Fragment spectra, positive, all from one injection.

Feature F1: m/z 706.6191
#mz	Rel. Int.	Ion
135.1159	0.02
147.1143	0.03
161.1330	0.03
175.1476	0.02
189.1632	0.02
233.2286	0.03
243.2173	0.03
257.2265	0.02
303.2327	0.05	C20H31O2+
367.3345	0.05
369.3517	1.00	C27H45+
671.5765	0.24	C47H75O2+ (H2O + NH3 lost)
688.5945	0.03
706.6141	0.14	C47H80NO3+ precursor
Identity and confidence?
[M+NH4]+ of CE 20:4;O, C47H76O3. RT = 548 s

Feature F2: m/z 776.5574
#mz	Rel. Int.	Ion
184.0735	0.95	C5H15NO4P+
185.0771	0.23
186.0776	0.10
385.2754	1.00
387.2901	0.27	C25H39O3+
390.2777	0.13	C20H41NO4P+
392.2926	0.49	C20H43NO4P+
508.2816	0.09	C27H43NO6P+
635.5413	0.32
718.5739	0.08
758.5484	0.06	C45H77NO6P+ (H2O lost)
Which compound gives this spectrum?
Ion formula C45H79NO7P+; adduct and structure open. Likely class: Glycerophospholipids. RT = 424 s

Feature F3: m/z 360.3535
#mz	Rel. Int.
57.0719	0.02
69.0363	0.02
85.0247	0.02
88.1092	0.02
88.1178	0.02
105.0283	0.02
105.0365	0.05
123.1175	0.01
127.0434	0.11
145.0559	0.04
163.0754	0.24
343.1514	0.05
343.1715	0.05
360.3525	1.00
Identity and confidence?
Not annotated. RT = 550 s

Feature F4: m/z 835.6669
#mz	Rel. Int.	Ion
184.0719	0.01
652.6018	0.17
776.5920	0.26	C44H84NNaO6P+ (C3H9N lost)
832.9800	0.01
835.6696	1.00	C47H93N2NaO6P+ precursor
Identity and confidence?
[M+Na]+ of SM 42:2;O2, C47H93N2O6P. RT = 480 s

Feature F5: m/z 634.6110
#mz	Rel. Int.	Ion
250.2537	0.03
262.2532	0.40	C18H32N+
264.2709	0.05	C18H34N+
280.2614	0.05
354.3709	0.01
586.5922	0.02
598.5886	0.10
616.6023	1.00	C41H78NO2+ (H2O lost)
617.4348	0.01
634.6147	0.35	C41H80NO3+ precursor
What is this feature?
C41H80NO3+; most likely C41H79NO3 as [M+H]+. No structure assigned. RT = 497 s

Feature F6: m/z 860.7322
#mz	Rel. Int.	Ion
547.4878	0.10
549.4865	0.24	C35H65O4+
561.4482	0.06
563.4672	0.15	C35H63O5+
575.5105	0.13
587.4638	0.37
589.4915	0.25
615.4941	0.16
687.5643	0.07
758.5648	0.09
759.5948	0.15
800.4490	0.06
843.7158	0.61	C53H95O7+ (NH3 lost)
860.7375	1.00	C53H98NO7+ precursor
Identity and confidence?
Ion formula C53H98NO7+; adduct and structure open. Likely class: Glycerolipids. RT = 549 s

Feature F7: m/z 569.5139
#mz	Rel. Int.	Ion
313.2703	0.22
313.2881	0.08
551.5073	1.00	C35H67O4+ (H2O lost)
What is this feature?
Tentative composition C35H69O5+. RT = 474 s

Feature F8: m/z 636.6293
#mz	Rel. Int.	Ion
236.2384	0.02
238.2522	0.01
250.2538	0.19	C17H32N+
252.2660	0.03
264.2686	0.27	C18H34N+
268.2633	0.02
282.2772	0.03
588.6025	0.02
600.6096	0.10	C41H78NO+ (2 H2O lost)
618.6198	1.00	C41H80NO2+ (H2O lost)
636.6307	0.26	C41H82NO3+ precursor
Best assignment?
Ion formula C41H82NO3+; adduct and structure open. Likely class: Sphingolipids. RT = 522 s

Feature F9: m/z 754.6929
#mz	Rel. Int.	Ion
88.0789	0.01
88.1121	0.31
495.4451	0.02	C31H59O4+
523.4747	0.11	C33H63O4+
551.5067	0.02	C35H67O4+
571.4725	0.01
571.5355	0.02	C35H71O5+ (C11H21NO lost)
577.5303	0.02
639.5627	0.01
719.5783	0.01
719.6029	0.02
719.6282	0.03
752.2886	0.02
754.6967	1.00	C46H92NO6+ precursor
Which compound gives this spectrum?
Ion formula C46H92NO6+; adduct and structure open. Likely class: Glycerolipids. RT = 546 s

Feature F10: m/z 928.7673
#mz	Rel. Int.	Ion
293.2098	0.03
575.5061	0.08	C37H67O4+
601.5214	0.10	C39H69O4+
603.5306	0.04
605.4760	0.02
629.4786	0.15	C39H65O6+
630.4771	0.02	C38H64NO6+
631.4888	0.11
655.4987	0.04	C41H67O6+
870.7067	0.02
875.7117	0.02	C57H95O6+ (2 H2O + NH3 lost)
893.7317	0.08	C57H97O7+ (H2O + NH3 lost)
911.7379	0.06	C57H99O8+ (NH3 lost)
928.7609	1.00	C57H102NO8+ precursor
Best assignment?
C57H102NO8+; most likely C57H98O8 as [M+NH4]+. No structure assigned. Likely class: Glycerolipids. RT = 529 s

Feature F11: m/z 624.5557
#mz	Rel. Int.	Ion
247.2392	0.01
263.2396	0.01
325.2748	0.09	C20H37O3+
327.2901	0.13	C20H39O3+
337.2757	0.11	C21H37O3+
339.2888	0.10	C21H39O3+
587.6407	0.01
589.5192	1.00	C38H69O4+ (H2O + NH3 lost)
607.5367	0.01
624.5577	0.31	C38H74NO5+ precursor
Identity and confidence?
C38H74NO5+; most likely C38H70O5 as [M+NH4]+. No structure assigned. Likely class: Glycerolipids. RT = 470 s

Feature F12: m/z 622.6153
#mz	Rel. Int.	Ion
236.2373	0.05	C16H30N+
250.2494	0.02
252.2698	0.02
254.2402	0.01
264.2697	0.47	C18H34N+
282.2764	0.04
282.2902	0.02
340.3552	0.02
427.3172	0.01
427.3522	0.01
586.5947	0.08	C40H76NO+ (2 H2O lost)
604.6039	1.00	C40H78NO2+ (H2O lost)
622.6141	0.25	C40H80NO3+ precursor
What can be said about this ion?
C40H80NO3+; most likely C40H79NO3 as [M+H]+. No structure assigned. Likely class: Sphingolipids. RT = 502 s

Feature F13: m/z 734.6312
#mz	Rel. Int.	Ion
184.0729	0.06	C9H12O4+•
435.3482	0.11	C27H47O4+
437.3659	0.13	C27H49O4+
439.3796	0.11	C27H51O4+
461.3633	0.11	C29H49O4+
463.3811	0.05	C29H51O4+
517.4343	0.07
545.4711	0.04
573.4820	0.07
575.5057	0.12	C37H67O4+ (C8H17NO2 lost)
601.5096	0.06	C38H67NO4+•
699.5724	0.05
717.6068	0.04	C45H81O6+ (NH3 lost)
734.6298	1.00	C45H84NO6+ precursor
What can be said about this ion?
The ion is best explained as C45H84NO6+. RT = 541 s

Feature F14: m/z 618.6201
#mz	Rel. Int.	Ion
228.2594	0.01
238.2536	0.02	C16H32N+
247.2416	0.01
250.2547	0.17	C17H32N+
252.2665	0.04
254.2582	0.03
264.2695	0.32	C18H34N+
268.2610	0.04
282.2654	0.01
282.2818	0.04	C18H36NO+
368.3764	0.03
588.6036	0.04
600.6071	0.13	C41H78NO+ (H2O lost)
618.6218	1.00	C41H80NO2+ precursor
What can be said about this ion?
Ion formula C41H80NO2+; adduct and structure open. Likely class: Sphingolipids. RT = 522 s

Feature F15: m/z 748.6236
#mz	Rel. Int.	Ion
125.0003	0.01
184.0726	0.17	C9H12O4+•
607.5704	0.11	C39H75O4+ (C3H12NO3P lost)
607.6147	0.01
748.6198	1.00	C42H87NO7P+ precursor
What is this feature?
Ion formula C42H87NO7P+; adduct and structure open. Likely class: Glycerophospholipids. RT = 466 s

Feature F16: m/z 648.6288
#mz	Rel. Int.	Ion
250.2532	0.04	C17H32N+
262.2535	0.43	C18H32N+
264.2694	0.03
280.2634	0.06	C18H34NO+
368.3914	0.01
600.6120	0.01
612.6121	0.11	C42H78NO+ (2 H2O lost)
630.6211	1.00	C42H80NO2+ (H2O lost)
648.6304	0.28	C42H82NO3+ precursor
What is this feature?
Ion formula C42H82NO3+; adduct and structure open. Likely class: Sphingolipids. RT = 515 s

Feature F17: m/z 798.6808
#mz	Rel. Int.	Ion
149.0231	0.23	C8H5O3+
167.0306	0.07
184.0739	0.27	C9H12O4+•
261.1508	0.06	C16H21O3+
264.2721	0.06
279.1564	0.13
391.2861	1.00	C24H39O4+
618.6171	0.05	C41H80NO2+ (C6H12O6 lost)
657.6109	0.03
738.5416	0.03
739.4554	0.03
739.5005	0.06
780.6745	0.13	C47H90NO7+ (H2O lost)
780.7165	0.03
Which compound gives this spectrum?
C47H92NO8+; most likely C47H91NO8 as [M+H]+. No structure assigned. RT = 491 s

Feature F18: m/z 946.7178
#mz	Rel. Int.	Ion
264.2714	0.02
284.1674	0.03	C18H22NO2+
586.6024	0.05
604.6052	0.63	C40H78NO2+
622.6263	0.08
629.4735	0.04
766.6616	0.06	C46H88NO7+ (C6H12O6 lost)
782.5511	0.05
815.6129	0.05
886.5685	0.03
887.5543	0.04
911.7329	0.03
928.7079	0.47	C52H98NO12+ (H2O lost)
946.7062	1.00
Best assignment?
C52H100NO13+; most likely C52H99NO13 as [M+H]+. No structure assigned. Likely class: Sphingolipids. RT = 458 s

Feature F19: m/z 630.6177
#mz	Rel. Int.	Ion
133.0834	0.01
252.2694	0.04	C17H34N+
262.2533	0.14	C18H32N+
264.2680	0.22	C18H34N+
280.2618	0.07
413.3603	0.01
459.3335	0.01
595.5634	0.01
612.6062	0.03	C42H78NO+ (H2O lost)
612.6284	0.01
613.4540	0.05
613.4921	0.03
630.6191	1.00	C42H80NO2+ precursor
What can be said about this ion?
Ion formula C42H80NO2+; adduct and structure open. RT = 509 s

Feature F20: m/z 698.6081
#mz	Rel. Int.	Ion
135.1172	0.02
147.1161	0.03
161.1321	0.03
175.1481	0.02
203.1774	0.02
233.2261	0.02
243.2137	0.03
273.2594	0.02
277.2143	0.04
295.2280	0.09	C18H31O3+
369.3538	1.00	C27H45+
663.5735	0.12	C45H75O3+ (H2O + NH3 lost)
680.6035	0.02
698.6089	0.66	C45H80NO4+ precursor
What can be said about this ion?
C45H80NO4+; most likely C45H76O4 as [M+NH4]+. No structure assigned. Likely class: Steroids and steroid derivatives. RT = 510 s

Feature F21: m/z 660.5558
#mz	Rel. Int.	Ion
135.1163	0.03
203.1780	0.07
259.2460	0.04
269.2277	0.08	C20H29+
287.2361	0.15
313.2734	0.05	C19H37O3+
337.2719	0.06
339.2892	1.00	C21H39O3+
361.2766	0.18	C23H37O3+
387.2942	0.03
551.4915	0.03
625.5209	0.44	C41H69O4+ (H2O + NH3 lost)
643.5284	0.43	C41H71O5+ (NH3 lost)
660.5593	0.89	C41H74NO5+ precursor
Annotation?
C41H74NO5+; most likely C41H70O5 as [M+NH4]+. No structure assigned. Likely class: Glycerolipids. RT = 456 s

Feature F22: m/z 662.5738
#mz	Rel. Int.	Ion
135.1180	0.05	C10H15+
203.1815	0.02
205.1973	0.04
289.2588	0.10
313.2708	0.15
337.2787	0.14	C24H35N+•
339.2930	0.53
341.3084	0.06	C21H41O3+
363.2893	0.20	C23H39O3+
389.3102	0.10
627.5394	1.00	C41H71O4+ (H2O + NH3 lost)
645.5407	0.51
645.5628	0.04
662.5793	0.65	C41H76NO5+ precursor
Annotation?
Ion formula C41H76NO5+; adduct and structure open. Likely class: Glycerolipids. RT = 474 s

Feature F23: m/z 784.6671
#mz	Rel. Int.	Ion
184.0738	0.20	C9H12O4+•
236.2380	0.02
252.2695	0.02
264.2697	0.24	C18H34N+
282.2806	0.02
574.5925	0.02
586.5951	0.12	C40H76NO+ (C6H14O7 lost)
588.6090	0.02
601.5195	0.01
604.6062	0.46	C40H78NO2+ (C6H12O6 lost)
622.6158	0.06	C40H80NO3+ (C6H10O5 lost)
725.5113	0.02
766.6595	1.00	C46H88NO7+ (H2O lost)
784.6653	0.35	C46H90NO8+ precursor
Which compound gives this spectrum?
C46H90NO8+; most likely C46H89NO8 as [M+H]+. No structure assigned. Likely class: Sphingolipids. RT = 472 s

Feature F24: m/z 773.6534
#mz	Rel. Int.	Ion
125.0049	0.01
184.0746	0.16	C5H15NO4P+
264.2733	0.02
392.3840	0.04
614.5876	0.01
614.6245	0.11	C42H80NO+ (C2H10NO5P lost)
632.5890	0.01
632.6351	0.36	C42H82NO2+ (C2H8NO4P lost)
712.5978	0.01
755.6466	0.07	C44H88N2O5P+ (H2O lost)
771.1511	0.01
773.6521	1.00	C44H90N2O6P+ precursor
What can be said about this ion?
Ion formula C44H90N2O6P+; adduct and structure open. Likely class: Organic phosphoric acids and derivatives. RT = 498 s

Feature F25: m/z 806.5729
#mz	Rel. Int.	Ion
88.1129	0.02	C5H14N+
98.0976	0.01
184.0759	0.15	C12H10NO+
343.2657	0.01	C23H35O2+
414.2632	0.01
414.2805	0.01
453.3680	0.01
575.5227	0.01
623.4967	0.01
623.5115	0.01
743.4424	0.02
747.4578	0.02
747.4733	0.05
806.5699	1.00	C46H81NO8P+ precursor
Annotation?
PC 38:6, C46H80NO8P, [M+H]+; phosphatidylcholine by its class-specific fragments. RT = 549 s

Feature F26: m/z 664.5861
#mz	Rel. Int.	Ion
337.2729	0.06	C21H37O3+
339.2883	0.16
341.3065	0.07	C21H41O3+
363.2877	0.06
365.3032	0.09
367.3208	0.07	C23H43O3+
495.2695	0.04
496.2678	0.08
552.3376	0.07
608.3876	0.10
629.5496	1.00	C41H73O4+ (H2O + NH3 lost)
646.6099	0.08
647.5621	0.13	C41H75O5+ (NH3 lost)
664.5877	0.60	C41H78NO5+ precursor
What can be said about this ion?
C41H78NO5+; most likely C41H74O5 as [M+NH4]+. No structure assigned. Likely class: Glycerolipids. RT = 493 s

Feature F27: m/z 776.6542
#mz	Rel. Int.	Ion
184.0733	0.16	C5H15NO4P+
185.0746	0.01
385.2645	0.01
445.1974	0.01
503.3851	0.03
551.4989	0.01
591.3662	0.01
635.5710	0.01
635.6635	0.02
718.5685	0.04
776.6516	1.00	C44H91NO7P+ precursor
Best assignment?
Lipid: PC O-36:0 (C44H90NO7P, [M+H]+). RT = 502 s

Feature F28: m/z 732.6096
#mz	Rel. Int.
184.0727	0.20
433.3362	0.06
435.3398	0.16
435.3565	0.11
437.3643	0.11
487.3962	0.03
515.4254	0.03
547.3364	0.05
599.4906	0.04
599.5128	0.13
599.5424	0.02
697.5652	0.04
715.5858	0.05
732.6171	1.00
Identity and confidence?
No confident match or formula. RT = 520 s

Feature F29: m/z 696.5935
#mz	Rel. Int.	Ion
293.2183	0.15
311.2109	0.09
311.2388	0.04	C22H31O+
369.3521	1.00	C27H45+
581.5402	0.57
581.5848	0.06
633.6166	0.06
633.6377	0.05
651.6602	0.12
679.5772	0.18
696.5930	0.45	C45H78NO4+ precursor
Identity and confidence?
Ion formula C45H78NO4+; adduct and structure open. Likely class: Steroids and steroid derivatives. RT = 531 s

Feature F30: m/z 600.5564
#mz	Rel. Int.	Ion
89.0597	0.05
133.0871	0.11
177.1124	0.05
253.2557	0.05
313.2805	0.08
327.2047	0.03
369.3434	0.05
369.3608	0.05
371.2303	0.04
383.3180	0.20
415.2579	0.44
439.3852	0.03
565.5182	1.00	C36H69O4+ (H2O + NH3 lost)
583.4595	0.18
Best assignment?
Tentative composition C36H74NO5+. RT = 490 s

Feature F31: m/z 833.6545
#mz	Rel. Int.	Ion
184.0727	0.03
610.5964	0.01
650.5240	0.02
650.5867	0.15
774.5163	0.02
774.5767	0.22	C44H82NNaO6P+ (C3H9N lost)
775.6529	0.02
833.6522	1.00	C47H91N2NaO6P+ precursor
Identity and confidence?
[M+Na]+ of SM 42:3;O2, C47H91N2O6P. RT = 452 s

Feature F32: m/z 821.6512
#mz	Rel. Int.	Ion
184.0747	0.01
638.5894	0.11
762.5820	0.21	C43H82NNaO6P+ (C3H9N lost)
813.6824	0.01
819.0231	0.01
821.6511	1.00	C46H91N2NaO6P+ precursor
Best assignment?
C46H91N2NaO6P+; most likely C46H91N2O6P as [M+Na]+. No structure assigned. Likely class: Sphingolipids. RT = 462 s

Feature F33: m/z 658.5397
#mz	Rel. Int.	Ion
97.0989	0.02
187.1490	0.06	C14H19+
203.1855	0.04
269.2263	0.10	C20H29+
287.2359	0.14
337.2753	0.93	C21H37O3+
339.2857	0.10
359.2653	0.05
361.2769	0.24	C23H37O3+
623.4824	0.04
623.5104	0.40	C41H67O4+ (H2O + NH3 lost)
641.5082	0.37
641.5406	0.05
658.5442	1.00	C41H72NO5+ precursor
What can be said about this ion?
Ion formula C41H72NO5+; adduct and structure open. Likely class: Glycerolipids. RT = 430 s

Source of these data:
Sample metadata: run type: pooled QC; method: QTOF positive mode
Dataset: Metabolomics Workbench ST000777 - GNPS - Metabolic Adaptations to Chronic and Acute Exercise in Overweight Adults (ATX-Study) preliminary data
